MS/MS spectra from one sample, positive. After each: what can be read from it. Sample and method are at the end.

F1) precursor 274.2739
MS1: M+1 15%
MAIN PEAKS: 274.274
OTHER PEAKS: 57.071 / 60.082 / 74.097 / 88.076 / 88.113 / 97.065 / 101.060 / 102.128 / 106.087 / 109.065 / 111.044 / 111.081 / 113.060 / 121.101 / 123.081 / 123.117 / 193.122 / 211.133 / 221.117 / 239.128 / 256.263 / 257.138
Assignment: Ion formula C16H36NO2+; adduct and structure open. Class: Fatty Acyls. (p = 1.00). Retention 2.3 min. Collision energy 30.
Annotated peaks: 57.071 C4H9+; 97.065 C6H9O+ loss of C10H27NO; 101.060 C5H9O2+ loss of C11H27N; 111.081 C7H11O+ loss of C9H25NO; 121.101 C9H13+ loss of C7H23NO2; 123.117 C9H15+ loss of C7H21NO2; 256.263 C16H34NO+ loss of H2O; 274.274 C16H36NO2+ precursor

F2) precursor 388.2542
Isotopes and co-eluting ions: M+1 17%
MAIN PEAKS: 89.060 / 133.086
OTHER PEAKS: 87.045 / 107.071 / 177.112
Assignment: Best structure, with high confidence: Octaethylene glycol, OCCOCCOCCOCCOCCOCCOCCOCCO (C16H34O9, [M+NH4]+). Class: Organooxygen compounds. (p = 0.91). Retention 1.9 min. Collision energy 30.
Candidates for C16H34O9 [M+NH4]+, with the chance of each: Octaethylene glycol, OCCOCCOCCOCCOCCOCCOCCOCCO, p=0.91; not listed, p=0.09
Annotated peaks: 89.060 C4H9O2+ from *CCOCCO; 133.086 C6H13O3+ from *CCOCCOCCO; 177.112 C8H17O4+ from *CCOCCOCCOCCO

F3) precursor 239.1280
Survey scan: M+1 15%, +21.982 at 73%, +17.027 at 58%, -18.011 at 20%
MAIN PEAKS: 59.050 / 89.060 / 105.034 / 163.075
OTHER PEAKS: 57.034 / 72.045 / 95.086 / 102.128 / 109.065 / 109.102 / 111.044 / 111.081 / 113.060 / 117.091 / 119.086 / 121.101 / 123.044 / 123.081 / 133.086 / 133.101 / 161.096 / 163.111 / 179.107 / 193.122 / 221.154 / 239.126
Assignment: Likely formula C13H18O4 ([M+H]+, ion C13H19O4+). Class: Benzene and substituted derivatives. (p = 0.97). Retention 2.0 min. Collision energy 30.
Candidates for C13H18O4 [M+H]+, with the chance of each: 1-(2-hydroxypropoxy)propan-2-yl benzoate, CC(O)COCC(C)OC(=O)c1ccccc1, p=0.10; not listed, p=0.90
Annotated peaks: 57.034 C3H5O+ loss of C10H14O3; 59.050 C3H7O+ loss of C10H12O3; 89.060 C4H9O2+ loss of C9H10O2; 105.034 C7H5O+ loss of C6H14O3; 111.044 C6H7O2+ loss of C7H12O2; 123.081 C8H11O+ loss of C5H8O3; 133.086 C6H13O3+ loss of C7H6O; 163.075 C10H11O2+ loss of C3H8O2; 239.126 C13H19O4+ precursor

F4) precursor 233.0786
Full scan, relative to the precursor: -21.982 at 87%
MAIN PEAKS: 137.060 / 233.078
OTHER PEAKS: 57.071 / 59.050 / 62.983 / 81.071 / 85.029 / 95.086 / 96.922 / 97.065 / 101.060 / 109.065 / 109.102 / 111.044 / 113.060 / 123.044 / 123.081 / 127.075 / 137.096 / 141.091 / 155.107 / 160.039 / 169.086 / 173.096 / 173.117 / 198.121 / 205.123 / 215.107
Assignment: Likely formula C11H14O4 ([M+Na]+, ion C11H14NaO4+). (p = 0.93). Retention 2.0 min. Collision energy 30.
Annotated peaks: 57.071 C4H9+ loss of C7H5NaO4; 59.050 C3H7O+ loss of C8H7NaO3; 81.071 C6H9+ loss of C5H5NaO4; 85.029 C4H5O2+ loss of C7H9NaO2; 95.086 C7H11+ loss of C4H3NaO4; 97.065 C6H9O+ loss of C5H5NaO3; 101.060 C5H9O2+ loss of C6H5NaO2; 109.065 C7H9O+ loss of C4H5NaO3; 109.102 C8H13+ loss of C3HNaO4; 111.044 C6H7O2+ loss of C5H7NaO2; 113.060 C6H9O2+ loss of C5H5NaO2; 123.044 C7H7O2+ loss of C4H7NaO2; 123.081 C8H11O+ loss of C3H3NaO3; 127.075 C7H11O2+ loss of C4H3NaO2; 137.060 C8H9O2+ loss of C3H5NaO2; 137.096 C9H13O+ loss of C2HNaO3; 141.091 C8H13O2+ loss of C3HNaO2; 169.086 C9H13O3+ loss of C2HNaO; 233.078 C11H14NaO4+ precursor

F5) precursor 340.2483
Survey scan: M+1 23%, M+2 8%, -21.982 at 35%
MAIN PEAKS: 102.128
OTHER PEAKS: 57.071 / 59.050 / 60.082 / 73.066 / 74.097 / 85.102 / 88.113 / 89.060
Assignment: Ion formula C19H34NO4+; adduct and structure open. (p = 0.93). Retention 2.1 min. Collision energy 30.
Annotated peaks: 59.050 C3H7O+; 85.102 C6H13+

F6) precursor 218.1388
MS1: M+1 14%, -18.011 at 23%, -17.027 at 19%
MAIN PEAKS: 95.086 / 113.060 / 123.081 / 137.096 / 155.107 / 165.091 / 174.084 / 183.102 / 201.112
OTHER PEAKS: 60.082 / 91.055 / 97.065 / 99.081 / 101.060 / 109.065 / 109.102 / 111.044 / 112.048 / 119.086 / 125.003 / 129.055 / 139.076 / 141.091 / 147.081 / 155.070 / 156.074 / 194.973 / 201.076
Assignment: Ion formula C10H20NO4+; adduct and structure open. (p = 1.00). Retention 1.7 min. Collision energy 30.
Annotated peaks: 91.055 C7H7+ loss of C3H13NO4; 95.086 C7H11+ loss of C3H9NO4; 97.065 C6H9O+ loss of C4H11NO3; 99.081 C6H11O+ loss of C4H9NO3; 101.060 C5H9O2+ loss of C5H11NO2; 109.102 C8H13+ loss of C2H7NO4; 111.044 C6H7O2+ loss of C4H13NO2; 113.060 C6H9O2+ loss of C4H11NO2; 119.086 C9H11+ loss of CH9NO4; 123.081 C8H11O+ loss of C2H9NO3; 137.096 C9H13O+ loss of CH7NO3; 141.091 C8H13O2+ loss of C2H7NO2; 147.081 C10H11O+ loss of H9NO3; 155.070 C8H11O3+ loss of C2H9NO; 155.107 C9H15O2+ loss of CH5NO2; 165.091 C10H13O2+ loss of 2 H2O + NH3; 183.102 C10H15O3+ loss of H2O + NH3; 201.112 C10H17O4+ loss of NH3

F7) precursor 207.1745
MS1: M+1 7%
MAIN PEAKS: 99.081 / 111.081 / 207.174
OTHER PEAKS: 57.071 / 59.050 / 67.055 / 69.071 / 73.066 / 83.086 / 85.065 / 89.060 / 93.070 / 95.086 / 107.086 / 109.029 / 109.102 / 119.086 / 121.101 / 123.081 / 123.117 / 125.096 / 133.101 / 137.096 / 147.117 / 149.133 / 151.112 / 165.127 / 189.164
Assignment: Likely formula C14H22O ([M+H]+, ion C14H23O+). (p = 0.73). Retention 2.1 min. Collision energy 30.
Annotated peaks: 57.071 C4H9+ loss of C10H14O; 59.050 C3H7O+ loss of C11H16; 67.055 C5H7+ loss of C9H16O; 69.071 C5H9+ loss of C9H14O; 73.066 C4H9O+ loss of C10H14; 83.086 C6H11+ loss of C8H12O; 85.065 C5H9O+ loss of C9H14; 93.070 C7H9+ loss of C7H14O; 95.086 C7H11+ loss of C7H12O; 99.081 C6H11O+ loss of C8H12; 107.086 C8H11+ loss of C6H12O; 109.102 C8H13+ loss of C6H10O; 111.081 C7H11O+ loss of C7H12; 119.086 C9H11+ loss of C5H12O; 121.101 C9H13+ loss of C5H10O; 123.081 C8H11O+ loss of C6H12; 123.117 C9H15+ loss of C5H8O; 125.096 C8H13O+ loss of C6H10; 133.101 C10H13+ loss of C4H10O; 137.096 C9H13O+ loss of C5H10; 147.117 C11H15+ loss of C3H8O; 149.133 C11H17+ loss of C3H6O; 151.112 C10H15O+ loss of C4H8; 165.127 C11H17O+ loss of C3H6; 189.164 C14H21+ loss of H2O; 207.174 C14H23O+ precursor

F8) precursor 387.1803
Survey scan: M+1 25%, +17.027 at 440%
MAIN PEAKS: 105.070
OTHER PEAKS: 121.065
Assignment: Ion formula C22H27O6+; adduct and structure open. (p = 1.00). Retention 2.1 min. Collision energy 30.
Annotated peaks: 105.070 C8H9+; 121.065 C8H9O+

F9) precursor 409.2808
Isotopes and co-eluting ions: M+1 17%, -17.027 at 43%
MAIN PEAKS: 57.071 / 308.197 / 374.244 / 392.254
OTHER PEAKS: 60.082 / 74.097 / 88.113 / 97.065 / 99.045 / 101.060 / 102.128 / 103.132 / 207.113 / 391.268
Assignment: Ion formula probably C21H37N4O4+. (p = 0.57). Retention 2.3 min. Collision energy 30.
Annotated peaks: 57.071 C4H9+; 88.113 C5H14N+; 102.128 C6H16N+; 308.197 C16H26N3O3+ loss of C5H11NO; 374.244 C21H32N3O3+ loss of H2O + NH3; 392.254 C21H34N3O4+ loss of NH3

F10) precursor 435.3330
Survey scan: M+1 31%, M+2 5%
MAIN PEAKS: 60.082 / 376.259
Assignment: No annotation. Retention 2.1 min. Collision energy 30.

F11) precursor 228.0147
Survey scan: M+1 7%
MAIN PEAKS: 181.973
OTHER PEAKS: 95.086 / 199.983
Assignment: Likely formula C9H9NO2S2 ([M+H]+, ion C9H10NO2S2+). (p = 0.91). Retention 2.2 min. Collision energy 30.
Annotated peaks: 181.973 C7H4NOS2+ loss of C2H6O; 199.983 C7H6NO2S2+ loss of C2H4

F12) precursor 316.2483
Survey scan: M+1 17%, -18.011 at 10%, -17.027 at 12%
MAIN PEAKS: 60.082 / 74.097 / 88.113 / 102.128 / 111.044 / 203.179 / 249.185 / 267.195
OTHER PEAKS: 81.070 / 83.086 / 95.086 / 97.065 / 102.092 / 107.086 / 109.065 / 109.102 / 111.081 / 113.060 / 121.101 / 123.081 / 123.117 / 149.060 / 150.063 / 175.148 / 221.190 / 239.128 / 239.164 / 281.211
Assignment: Ion formula C17H34NO4+; adduct and structure open. (p = 0.99). Retention 2.3 min. Collision energy 30.
Annotated peaks: 81.070 C6H9+; 83.086 C6H11+; 95.086 C7H11+; 97.065 C6H9O+; 107.086 C8H11+; 109.065 C7H9O+; 109.102 C8H13+; 111.044 C6H7O2+; 111.081 C7H11O+; 113.060 C6H9O2+; 121.101 C9H13+ loss of C8H21NO4; 123.081 C8H11O+ loss of C9H23NO3; 123.117 C9H15+ loss of C8H19NO4; 149.060 C9H9O2+ loss of C8H25NO2; 203.179 C15H23+ loss of C2H11NO4; 221.190 C15H25O+ loss of C2H9NO3; 239.164 C14H23O3+ loss of C3H11NO; 249.185 C16H25O2+ loss of CH9NO2; 267.195 C16H27O3+ loss of CH7NO; 281.211 C17H29O3+ loss of H2O + NH3

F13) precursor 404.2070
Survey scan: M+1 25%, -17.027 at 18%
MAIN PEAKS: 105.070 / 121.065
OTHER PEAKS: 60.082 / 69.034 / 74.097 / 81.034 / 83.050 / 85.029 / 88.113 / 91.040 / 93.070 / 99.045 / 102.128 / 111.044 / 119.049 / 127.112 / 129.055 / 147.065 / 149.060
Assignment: Ion formula C22H30NO6+; adduct and structure open. (p = 1.00). Retention 2.0 min. Collision energy 30.
Annotated peaks: 69.034 C4H5O+; 105.070 C8H9+; 111.044 C6H7O2+; 119.049 C8H7O+; 121.065 C8H9O+; 129.055 C6H9O3+; 147.065 C6H11O4+

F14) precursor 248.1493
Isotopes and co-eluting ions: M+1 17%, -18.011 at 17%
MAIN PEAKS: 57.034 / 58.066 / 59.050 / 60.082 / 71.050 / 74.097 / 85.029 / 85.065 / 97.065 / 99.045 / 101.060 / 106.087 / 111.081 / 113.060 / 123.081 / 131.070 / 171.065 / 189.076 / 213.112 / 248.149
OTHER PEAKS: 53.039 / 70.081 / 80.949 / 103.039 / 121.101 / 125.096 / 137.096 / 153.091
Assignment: Fragments are those of a acylcarnitine. Mass fits CAR 4:0;O, C11H21NO5, as [M+H]+. Retention 1.8 min. Collision energy 30.
Annotated peaks: 53.039 C4H5+ loss of C7H17NO5; 57.034 C3H5O+ loss of C8H17NO4; 58.066 C3H8N+ loss of C8H14O5; 59.050 C3H7O+ loss of C8H15NO4; 60.082 C3H10N+ loss of C8H12O5; 71.050 C4H7O+ loss of C7H15NO4; 74.097 C4H12N+ loss of C7H10O5; 85.029 C4H5O2+ loss of C7H17NO3; 85.065 C5H9O+ loss of C6H13NO4; 97.065 C6H9O+ loss of C5H13NO4; 99.045 C5H7O2+ loss of C6H15NO3; 101.060 C5H9O2+ loss of C6H13NO3; 103.039 C4H7O3+ loss of C7H15NO2; 106.087 C4H12NO2+ loss of C7H10O3; 111.081 C7H11O+ loss of C4H11NO4; 113.060 C6H9O2+ loss of C5H13NO3; 121.101 C9H13+ loss of C2H9NO5; 123.081 C8H11O+ loss of C3H11NO4; 125.096 C8H13O+ loss of C3H9NO4; 131.070 C6H11O3+ loss of C5H11NO2; 137.096 C9H13O+ loss of C2H9NO4; 153.091 C9H13O2+ loss of C2H9NO3; 171.065 C8H11O4+ loss of C3H11NO; 189.076 C8H13O5+ loss of C3H9N; 213.112 C11H17O4+ loss of H2O + NH3; 248.149 C11H22NO5+ precursor

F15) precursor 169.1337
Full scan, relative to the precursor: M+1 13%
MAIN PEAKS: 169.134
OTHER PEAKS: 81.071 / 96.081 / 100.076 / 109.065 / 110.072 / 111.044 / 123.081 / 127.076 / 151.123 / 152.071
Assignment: Ion formula C9H17N2O+; adduct and structure open. (p = 0.98). Retention 1.8 min. Collision energy 30.
Annotated peaks: 81.071 C6H9+ loss of C3H8N2O; 96.081 C6H10N+ loss of C3H7NO; 100.076 C5H10NO+ loss of C4H7N; 109.065 C7H9O+ loss of C2H8N2; 123.081 C8H11O+ loss of CH6N2; 151.123 C9H15N2+ loss of H2O; 169.134 C9H17N2O+ precursor

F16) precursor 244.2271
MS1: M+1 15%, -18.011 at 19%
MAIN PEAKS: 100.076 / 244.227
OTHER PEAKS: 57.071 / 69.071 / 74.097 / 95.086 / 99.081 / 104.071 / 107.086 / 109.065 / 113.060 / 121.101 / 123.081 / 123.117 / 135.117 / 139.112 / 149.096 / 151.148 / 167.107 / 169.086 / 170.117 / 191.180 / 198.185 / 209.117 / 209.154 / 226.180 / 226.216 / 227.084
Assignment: Ion formula C14H30NO2+; adduct and structure open. (p = 0.98). Retention 2.2 min. Collision energy 30.
Candidates for C14H29NO2 [M+H]+, with the chance of each: 12-hydroxy-N,N-dimethyldodecanamide, CN(C)C(=O)CCCCCCCCCCCO, p=0.43; not listed, p=0.57
Annotated peaks: 57.071 C4H9+ loss of C10H21NO2; 69.071 C5H9+ loss of C9H21NO2; 74.097 C4H12N+ loss of C10H18O2; 95.086 C7H11+ loss of C7H19NO2; 99.081 C6H11O+ loss of C8H19NO; 100.076 C5H10NO+ loss of C9H20O; 104.071 C4H10NO2+ loss of C10H20; 107.086 C8H11+ loss of C6H19NO2; 109.065 C7H9O+ loss of C7H21NO; 113.060 C6H9O2+ loss of C8H21N; 121.101 C9H13+ loss of C5H17NO2; 123.081 C8H11O+ loss of C6H19NO; 123.117 C9H15+ loss of C5H15NO2; 151.148 C11H19+ loss of C3H11NO2; 191.180 C14H23+ loss of 2 H2O + NH3; 198.185 C12H24NO+ loss of C2H6O; 226.216 C14H28NO+ loss of H2O; 244.227 C14H30NO2+ precursor

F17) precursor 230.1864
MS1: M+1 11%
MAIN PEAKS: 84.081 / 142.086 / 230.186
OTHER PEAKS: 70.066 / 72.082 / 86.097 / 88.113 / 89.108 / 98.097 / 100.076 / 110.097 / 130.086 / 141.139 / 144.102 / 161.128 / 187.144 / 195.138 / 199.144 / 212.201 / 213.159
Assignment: Ion formula C11H24N3O2+; adduct and structure open. (p = 0.95). Retention 1.8 min. Collision energy 30.
Annotated peaks: 70.066 C4H8N+ loss of C7H16N2O2; 72.082 C4H10N+ loss of C7H14N2O2; 84.081 C5H10N+ loss of C6H14N2O2; 86.097 C5H12N+ loss of C6H12N2O2; 100.076 C5H10NO+ loss of C6H14N2O; 110.097 C7H12N+ loss of C4H12N2O2; 130.086 C6H12NO2+ loss of C5H12N2; 141.139 C8H17N2+ loss of C3H7NO2; 142.086 C7H12NO2+ loss of C4H12N2; 161.128 C7H17N2O2+ loss of C4H7N; 187.144 C9H19N2O2+ loss of C2H5N; 199.144 C10H19N2O2+ loss of CH5N; 230.186 C11H24N3O2+ precursor

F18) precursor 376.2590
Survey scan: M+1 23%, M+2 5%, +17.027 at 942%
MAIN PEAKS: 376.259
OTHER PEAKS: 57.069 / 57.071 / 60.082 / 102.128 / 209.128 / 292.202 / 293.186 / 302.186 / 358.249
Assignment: Ion formula C21H34N3O3+; adduct and structure open. (p = 0.93). Retention 2.1 min. Collision energy 30.
Annotated peaks: 57.069 C4H9+; 57.071 C4H9+; 60.082 C3H10N+; 102.128 C6H16N+; 209.128 C11H17N2O2+ loss of C10H17NO; 292.202 C16H26N3O2+ loss of C5H8O; 293.186 C16H25N2O3+ loss of C5H9N; 302.186 C17H24N3O2+ loss of C4H10O; 358.249 C21H32N3O2+ loss of H2O; 376.259 C21H34N3O3+ precursor

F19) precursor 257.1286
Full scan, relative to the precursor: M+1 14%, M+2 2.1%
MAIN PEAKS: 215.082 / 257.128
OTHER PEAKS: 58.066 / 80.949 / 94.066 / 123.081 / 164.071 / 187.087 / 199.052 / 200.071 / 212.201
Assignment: Ion formula C15H17N2O2+; adduct and structure open. (p = 0.98). Retention 2.0 min. Collision energy 30.
Annotated peaks: 58.066 C3H8N+ loss of C12H9NO2; 187.087 C11H11N2O+ loss of C4H6O; 200.071 C12H10NO2+ loss of C3H7N; 215.082 C12H11N2O2+ loss of C3H6; 257.128 C15H17N2O2+ precursor

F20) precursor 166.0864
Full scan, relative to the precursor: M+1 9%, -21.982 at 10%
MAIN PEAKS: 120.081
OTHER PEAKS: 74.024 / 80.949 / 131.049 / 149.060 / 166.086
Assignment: Neutral formula C9H11NO2 ([M+H]+); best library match Phenylalanine, SMILES OC(=O)C(N)Cc1ccccc1. Compound class: Carboxylic acids and derivatives. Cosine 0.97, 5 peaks. Retention 1.9 min. Collision energy 30.
Annotated peaks: 120.081 C8H10N+ loss of CH2O2; 131.049 C9H7O+ loss of H2O + NH3; 149.060 C9H9O2+ loss of NH3; 166.086 C9H12NO2+ precursor

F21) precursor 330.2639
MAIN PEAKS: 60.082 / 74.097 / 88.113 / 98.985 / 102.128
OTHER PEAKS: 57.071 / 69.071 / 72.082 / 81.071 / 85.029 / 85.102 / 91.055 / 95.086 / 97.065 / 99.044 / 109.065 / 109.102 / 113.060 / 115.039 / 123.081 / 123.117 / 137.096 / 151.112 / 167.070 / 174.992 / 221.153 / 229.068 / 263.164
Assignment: Ion formula C18H36NO4+; adduct and structure open. (p = 0.98). Retention 2.2 min. Collision energy 30.
Annotated peaks: 81.071 C6H9+; 85.029 C4H5O2+; 85.102 C6H13+; 97.065 C6H9O+; 109.102 C8H13+; 113.060 C6H9O2+; 115.039 C5H7O3+; 123.081 C8H11O+; 123.117 C9H15+; 137.096 C9H13O+ loss of C9H23NO3; 167.070 C9H11O3+ loss of C9H25NO

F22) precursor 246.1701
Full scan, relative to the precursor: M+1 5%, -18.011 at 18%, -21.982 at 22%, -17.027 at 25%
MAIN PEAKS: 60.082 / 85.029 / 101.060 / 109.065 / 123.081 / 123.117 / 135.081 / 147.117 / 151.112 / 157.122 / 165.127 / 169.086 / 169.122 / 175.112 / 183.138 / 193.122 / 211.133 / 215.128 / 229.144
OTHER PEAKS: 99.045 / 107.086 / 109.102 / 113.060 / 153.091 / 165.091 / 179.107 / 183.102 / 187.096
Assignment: Ion formula C12H24NO4+; adduct and structure open. (p = 1.00). Retention 2.0 min. Collision energy 30.
Annotated peaks: 85.029 C4H5O2+ loss of C8H19NO2; 99.045 C5H7O2+ loss of C7H17NO2; 101.060 C5H9O2+ loss of C7H15NO2; 107.086 C8H11+ loss of C4H13NO4; 109.065 C7H9O+ loss of C5H15NO3; 109.102 C8H13+ loss of C4H11NO4; 113.060 C6H9O2+ loss of C6H15NO2; 123.081 C8H11O+ loss of C4H13NO3; 123.117 C9H15+ loss of C3H9NO4; 135.081 C9H11O+ loss of C3H13NO3; 147.117 C11H15+ loss of CH9NO4; 151.112 C10H15O+ loss of C2H9NO3; 153.091 C9H13O2+ loss of C3H11NO2; 157.122 C9H17O2+ loss of C3H7NO2; 165.091 C10H13O2+ loss of C2H11NO2; 165.127 C11H17O+ loss of CH7NO3; 169.086 C9H13O3+ loss of C3H11NO; 169.122 C10H17O2+ loss of C2H7NO2; 175.112 C12H15O+ loss of H9NO3; 179.107 C11H15O2+ loss of CH9NO2; 183.102 C10H15O3+ loss of C2H9NO; 183.138 C11H19O2+ loss of CH5NO2; 187.096 C9H15O4+ loss of C3H9N; 193.122 C12H17O2+ loss of 2 H2O + NH3; 211.133 C12H19O3+ loss of H2O + NH3; 215.128 C11H19O4+ loss of CH5N; 229.144 C12H21O4+ loss of NH3

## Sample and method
Species: Homo sapiens
Instrument: Thermo Q Exactive Orbitrap
Study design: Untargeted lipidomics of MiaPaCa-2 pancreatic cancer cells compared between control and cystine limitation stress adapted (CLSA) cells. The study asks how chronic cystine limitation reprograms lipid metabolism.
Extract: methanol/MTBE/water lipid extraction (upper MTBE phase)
Material: pancreatic cancer cells
Strain: MiaPaCa-2
This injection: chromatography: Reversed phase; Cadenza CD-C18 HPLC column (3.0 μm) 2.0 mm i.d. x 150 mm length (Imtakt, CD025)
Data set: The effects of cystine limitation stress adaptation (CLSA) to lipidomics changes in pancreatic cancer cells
